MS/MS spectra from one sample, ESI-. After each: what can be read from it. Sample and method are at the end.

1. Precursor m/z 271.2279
59.013 27 C2H3O2-
83.050 9 C5H7O-
83.085 7
96.960 10
116.158 8
138.034 8
225.221 42 C15H29O- (loss of CH2O2)
271.227 100 C16H31O3- (precursor)
Ion formula C16H31O3-; adduct and structure open. Estimated probability 0.98. Observed at 1.3 min. Collision energy 35.

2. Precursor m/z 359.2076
61.988 18
65.003 18 C4HO-
83.013 8 C4H3O2-
99.081 5 C6H11O-
111.008 86 C5H3O3-
112.987 24 C4HO4-
136.987 11
143.107 100 C8H15O2-
151.112 4
167.107 16 C10H15O2-
185.118 20 C10H17O3-
195.102 6 C11H15O3-
213.112 38 C11H17O4-
215.091 19 C10H15O5-
239.092 30
Ion formula C18H31O7-; adduct and structure open. Estimated probability 1.00. Observed at 1.3 min. Collision energy 35.

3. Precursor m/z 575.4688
125.097 4 C8H13O-
155.107 3 C9H15O2-
171.102 7 C9H15O3-
183.102 5 C10H15O3-
195.138 3 C12H19O2-
223.133 4 C13H19O3-
277.216 26 C18H29O2-
279.232 15 C18H31O2-
281.247 4 C18H33O2-
293.211 5 C18H29O3-
295.227 12 C18H31O3-
297.243 31 C18H33O3-
391.357 3 C26H47O2-
403.357 3 C27H47O2-
495.455 2 C35H59O- (loss of CH4O4)
513.466 5 C35H61O2- (loss of CH2O3)
557.456 15 C36H61O4- (loss of H2O)
575.466 100 C36H63O5- (precursor)
Ion formula C36H63O5-; adduct and structure open. Likely class: Fatty Acyls. Estimated probability 0.99. Observed at 1.3 min. Collision energy 35.

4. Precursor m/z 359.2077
61.988 28
65.003 23 C4HO-
111.008 100 C5H3O3-
112.012 39
112.987 29 C4HO4-
136.987 10
143.107 91 C8H15O2-
144.110 68
167.107 13 C10H15O2-
168.110 15
185.118 13 C10H17O3-
186.121 17
213.112 27 C11H17O4-
214.116 34
215.092 14 C10H15O5-
216.095 17
239.092 16
240.095 29
Ion formula C18H31O7-; adduct and structure open. Estimated probability 1.00. Observed at 1.3 min. Collision energy 35.

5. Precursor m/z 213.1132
41.003 44 C2HO-
59.013 31 C2H3O2-
67.018 6 C4H3O-
77.965 3
79.957 5
83.013 33 C4H3O2-
99.081 10 C6H11O-
111.008 100 C5H3O3-
Ion formula C11H17O4-; adduct and structure open. May be an in-source fragment. Estimated probability 1.00. Observed at 1.3 min. Collision energy 35.

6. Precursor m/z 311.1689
79.957 4
134.061 3
135.064 3
170.004 3
183.011 100 C8H7O3S-
184.019 19 C8H8O3S-•
197.027 5 C9H9O3S-
311.168 76 C17H27O3S- (precursor)
Likely formula C17H28O3S ([M-H]-, ion C17H27O3S-). Estimated probability 0.99. Observed at 1.3 min. Collision energy 35.
Candidates for C17H28O3S [M-H]-, with the chance of each: 4-undecan-3-ylbenzenesulfonic acid, CCCCCCCCC(CC)c1ccc(S(=O)(=O)O)cc1, p=0.13; 4-undecan-6-ylbenzenesulfonic acid, CCCCCC(CCCCC)c1ccc(S(=O)(=O)O)cc1, p=0.11; C11-LAS, CCCCCCC(CCCC)c1ccc(S(=O)(=O)O)cc1, p=0.07; 4-undecan-2-ylbenzenesulfonic acid, CCCCCCCCCC(C)c1ccc(S(=O)(=O)O)cc1, p=0.07; something else, p=0.62

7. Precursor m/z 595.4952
125.097 2 C8H13O-
127.112 3 C8H15O-
141.128 6 C9H17O-
155.107 4 C9H15O2-
169.123 2
171.102 9 C9H15O3-
171.138 2
279.232 58 C18H31O2-
281.247 19 C18H33O2-
295.227 9 C18H31O3-
297.243 41 C18H33O3-
313.238 28 C18H33O4-
315.253 56 C18H35O4-
515.482 2
559.471 4 C36H63O4- (loss of 2 H2O)
577.482 13 C36H65O5- (loss of H2O)
595.493 100 C36H67O6- (precursor)
Ion formula C36H67O6-; adduct and structure open. Estimated probability 0.98. Observed at 1.3 min. Collision energy 35.

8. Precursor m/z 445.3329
57.034 1 C3H5O-
59.013 6 C2H3O2-
71.013 2 C3H3O2-
81.034 1 C5H5O-
83.050 5 C5H7O-
95.050 1 C6H7O-
97.065 2 C6H9O-
109.065 2 C7H9O-
177.164 1 C13H21-
205.159 5 C14H21O-
207.174 1 C14H23O-
221.154 2 C14H21O2-
222.162 4 C14H22O2-•
223.169 5 C14H23O2-
383.331 5 C27H43O- (loss of CH2O3)
401.341 19 C27H45O2- (loss of CO2)
427.321 7 C28H43O3- (loss of H2O)
445.331 100 C28H45O4- (precursor)
Ion formula C28H45O4-; adduct and structure open. Estimated probability 0.99. Observed at 1.3 min. Collision energy 35.

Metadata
Organism: Homo sapiens
Acquired on: Thermo Orbitrap Fusion Lumos Tribrid
Material: bone marrow serum
Treatment: CD19 CAR T cell therapy
Time: day 28 after CAR T infusion
Clinical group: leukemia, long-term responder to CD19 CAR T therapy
Method: HILIC negative
Run details: sample source: Bone marrow serum
Study: Immunometabolic determinants of long-term response in bone marrow of the leukemia patients receiving CD19 CAR T cell therapy
Accession: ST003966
